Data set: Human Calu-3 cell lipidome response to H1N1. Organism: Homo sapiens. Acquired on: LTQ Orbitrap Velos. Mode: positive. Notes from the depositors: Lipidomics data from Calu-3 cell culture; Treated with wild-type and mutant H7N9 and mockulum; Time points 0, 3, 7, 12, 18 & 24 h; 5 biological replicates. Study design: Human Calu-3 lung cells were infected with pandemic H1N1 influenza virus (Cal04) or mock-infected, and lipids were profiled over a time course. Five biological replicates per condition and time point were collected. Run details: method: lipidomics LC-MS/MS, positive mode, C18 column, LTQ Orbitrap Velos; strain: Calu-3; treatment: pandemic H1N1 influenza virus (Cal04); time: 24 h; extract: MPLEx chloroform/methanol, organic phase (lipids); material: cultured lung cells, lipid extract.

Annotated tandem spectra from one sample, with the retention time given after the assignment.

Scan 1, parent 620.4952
strong (>30%): 104.1061 [C5H14NO+]
medium (5-30%): 620.4949 [C34H71NO6P+ (precursor)] 184.0713 [C5H15NO4P+]
weak (<5%): 124.9986 [C2H6O4P+]
Call: [M+H]+ of LPC O-26:1, C34H70NO6P. RT = 50.6 min

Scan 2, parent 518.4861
strong (>30%): 262.2498 [C18H32N+]
medium (5-30%): 280.2605 [C18H34NO+] 250.2502 [C17H32N+]
weak (<5%): 256.2608 95.0846
Call: Ion C34H64NO2+, likely [M+H-H2O]+ of C34H65NO3; structure open. RT = 53.5 min

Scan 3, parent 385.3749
strong (>30%): 324.3226 [C21H42NO+]
medium (5-30%): 385.3744 [C23H49N2O2+ (precursor)]
weak (<5%): 287.1223
Call: Composition C23H49N2O2+; not identified further. RT = 27.6 min.
Possible structures for C23H48N2O2 [M+H]+ (probability): N,N-dimethyl-3-(octadecanoylamino)propan-1-amine oxide, CCCCCCCCCCCCCCCCCC(=O)NCCC[N+](C)(C)[O-] (9%); N-[2-(2-hydroxyethylamino)ethyl]nonadecanamide, CCCCCCCCCCCCCCCCCCC(=O)NCCNCCO (3%); not listed (88%)

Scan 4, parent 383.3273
strong (>30%): 383.3271 [C27H43O+ (precursor)]
medium (5-30%): 365.3163 [C27H41+] 161.1308 [C12H17+] 127.1105 [C8H15O+] 135.1154 [C10H15+] 109.1001 [C8H13+] 215.1769 [C16H23+]
weak (<5%): 149.1308 [C11H17+] 175.1459 [C13H19+] 147.1153 [C11H15+] 189.1617 [C14H21+] 201.1613 [C15H21+] 95.0847 [C7H11+] 203.1770 [C15H23+] 297.2551 [C22H33+] 355.3327 [C26H43+] 255.2077 [C19H27+] 163.1464 [C12H19+] 159.1151 [C12H15+] 257.2236 [C19H29+] 243.2085 [C18H27+] 229.1926 [C17H25+]
Call: Composition C27H43O+; not identified further. RT = 24.7 min

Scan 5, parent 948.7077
strong (>30%): 133.0844 [C6H13O3+]
medium (5-30%): 177.1102 [C8H17O4+] 117.0897 [C6H13O2+] 286.9836 111.1152 [C8H15+] 97.1002 [C7H13+]
weak (<5%): 131.0687 [C6H11O3+] 421.7684 279.0339 408.7031 906.1014 135.1715 415.8829 700.8162 265.9888 495.8782 134.0103 875.7686
Call: Ion C48H102NO16+, likely [M+NH4]+ of C48H98O16; structure open. Class: Organooxygen compounds. RT = 30.3 min.
Possible structures for C48H98O16 [M+NH4]+ (probability): CCCCCCCCCCCCCCCCCCOCCOCCOCCOCCOCCOCCOCCOCCOCCOCCOCCOCCOCCOCCOCCO (30%); not listed (70%)

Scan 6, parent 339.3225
strong (>30%): 95.0846 [C7H11+] 109.1001 [C8H13+] 97.1002 [C7H13+] 123.1155 [C9H15+] 267.2652 [C18H35O+] 111.1157 [C8H15+]
medium (5-30%): 137.1309 [C10H17+] 249.2547 [C18H33+] 151.1464 [C11H19+] 125.1312 [C9H17+] 165.1618 [C12H21+] 135.1154 [C10H15+]
weak (<5%): 149.1311 [C11H17+] 121.0997 265.2493 247.2392 99.1159 193.1933 139.1104 153.1255 163.1460 167.1409
Call: Ion C22H43O2+, likely [M+H]+ of C22H42O2; structure open. RT = 41.5 min

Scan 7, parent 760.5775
strong (>30%): 183.9639 619.5573 742.6060
medium (5-30%): 547.3672 575.5099 [C34H72O4P+] 504.2509 743.7255 283.1078
weak (<5%): 505.1703 281.0571 704.4164 601.5551 503.2427 522.4373 282.0858 702.4470 699.5392 664.2242 648.4628 506.1171 496.4691 725.5455
Call: Level 3: PE 37:1 | C42H82NO8P | [M+H]+. Only the total of carbons and double bonds is known. RT = 44.0 min

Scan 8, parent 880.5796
strong (>30%): 184.0700 821.5262 [C49H76NO7P+•] 862.6465 502.4388 793.5203
medium (5-30%): 694.4088 820.5864 719.4739 [C45H68O5P+] 630.6904 600.5472 487.4555 556.4216 679.8910 573.6477 442.4604 863.7411 838.6436 750.4830 281.1225 [C14H19NO5+•] 199.1778 836.6865 809.5619 [C49H80NO6P+•]
Call: [M+H]+ of PC 44:11, C52H82NO8P (rule-based lipid annotation). RT = 51.5 min

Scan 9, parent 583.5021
strong (>30%): 279.2650 [C19H35O+] 95.0846 [C7H11+] 121.0999 [C9H13+] 93.0689 [C7H9+] 107.0845 [C8H11+] 109.1001 [C8H13+] 119.0843 [C9H11+] 105.0688 [C8H9+] 91.0533 [C7H7+] 97.0640 [C6H9O+] 135.1151 [C10H15+] 583.5007 [C39H67O3+ (precursor)] 131.0842 [C10H11+]
medium (5-30%): 97.1001 [C7H13+] 133.0997 [C10H13+] 145.0994 [C11H13+] 285.2184 [C20H29O+] 149.1307 [C11H17+] 219.1720 [C15H23O+] 123.1157 [C9H15+] 147.1155 [C11H15+] 159.1146 [C12H15+]
Call: Ion formula probably C39H67O3+. RT = 50.0 min

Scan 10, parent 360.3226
strong (>30%): 122.0579 [C7H8NO+] 105.0753
medium (5-30%): 342.3129 240.2310 274.9481
weak (<5%): 315.1988 343.2933 300.2647 302.0609 302.7753 123.1117 332.1625 307.2526 299.2000 289.2892 284.0862 173.0386 276.1267 351.3347 99.1195 333.3031 209.1970
Call: Composition C24H42NO+; not identified further. RT = 32.3 min

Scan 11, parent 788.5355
strong (>30%): 184.0712 [C5H15NO4P+]
medium (5-30%): 185.0748 186.0755 603.5264 [C39H71O4+]
weak (<5%): 187.0791 729.4801 605.4913 124.9983
Call: [M+H]+ of PS 36:2, C42H78NO10P. RT = 54.0 min

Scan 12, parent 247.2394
strong (>30%): 247.2390 [C18H31+ (precursor)]
medium (5-30%): 135.1152 [C10H15+] 149.1307 [C11H17+] 121.0998 [C9H13+] 163.1462 [C12H19+] 177.1616 [C13H21+] 107.0844 [C8H11+]
weak (<5%): 191.1770 [C14H23+] 95.0845 [C7H11+] 109.0999 [C8H13+] 93.0689 [C7H9+] 165.1615 [C12H21+] 123.1154 [C9H15+] 205.1926 [C15H25+] 151.1463 [C11H19+] 137.1308 [C10H17+] 97.1000 [C7H13+] 179.1772 [C13H23+] 219.2076 229.1927
Call: Composition C18H31+; not identified further. RT = 25.2 min

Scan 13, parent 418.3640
strong (>30%): 400.3527 [C27H46NO+] 383.3261 [C27H43O+] 418.3614 [C27H48NO2+ (precursor)] 365.3152 [C27H41+]
medium (5-30%): 347.9709 255.2069 133.0997 [C10H13+] 109.1001 [C8H13+] 271.2009 161.1308 [C12H17+] 147.1142 [C11H15+] 297.2751 [C19H37O2+] 346.9686 151.1091 123.1153 [C9H15+] 135.1160 [C10H15+] 111.1157 [C8H15+] 175.1453 [C13H19+] 253.1923 208.1055 127.1104 [C8H15O+] 149.1302 [C11H17+]
Call: Composition C27H48NO2+; not identified further. Class: Steroids and steroid derivatives. RT = 24.8 min

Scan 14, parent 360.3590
strong (>30%): 360.3589 [C25H46N+ (precursor)] 268.2969 [C18H38N+]
medium (5-30%): 91.0534 [C7H7+] 119.0844 [C9H11+]
weak (<5%): 320.8508 240.2658 [C16H34N+] 118.0852 229.9209 269.3003 231.9185 330.8465 269.9625
Call: [M]+ of C25H46N: Cetalkonium, CCCCCCCCCCCCCCCC[N+](C)(C)Cc1ccccc1, or an isomer much like it. Class: Benzene and substituted derivatives. RT = 27.3 min.
Possible structures for C25H46N [M]+ (probability): Cetalkonium, CCCCCCCCCCCCCCCC[N+](C)(C)Cc1ccccc1 (47%); not listed (53%)

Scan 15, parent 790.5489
strong (>30%): 605.5433 [C39H73O4+] 731.5833 772.4827
medium (5-30%): 183.9920 773.4333 461.2934 746.4320 436.2189 314.1257 730.6581 716.3859 462.1714
weak (<5%): 630.1796 520.4517 [C29H62NO6+] 607.3362 649.9050 768.2316 756.6906 705.1760 692.7140 658.2373 506.1608
Call: [M+H]+ of PS 36:1, C42H80NO10P (rule-based lipid annotation). Only the total of carbons and double bonds is known. RT = 36.6 min

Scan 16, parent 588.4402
strong (>30%): 313.2335 [C18H33O4+]
medium (5-30%): 201.1095 [C10H17O4+] 111.0428 [C6H7O2+] 129.0531 [C6H9O3+] 101.0587 [C5H9O2+]
weak (<5%): 157.1205 115.0741 171.1357 183.0982 323.0972 147.0635
Call: Ion C32H62NO8+, likely [M+NH4]+ of C32H58O8; structure open. RT = 33.9 min

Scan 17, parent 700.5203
strong (>30%): 311.2547 [C19H35O3+]
medium (5-30%): 390.2727 [C20H41NO4P+] 339.2853 [C21H39O3+] 292.2965 [C20H38N+] 337.2700 [C21H37O3+] 121.0999 [C9H13+] 135.1153 [C10H15+]
weak (<5%): 95.0845 [C7H11+] 97.1002 237.2184 109.1000 149.1307 219.2081 123.1156 107.0845 137.1310 111.1157 362.2414 125.0949 163.1459 364.2570 93.0689
Call: Ion C39H75NO7P+, likely [M+H]+ of C39H74NO7P; structure open. Class: Glycerophospholipids. RT = 55.8 min
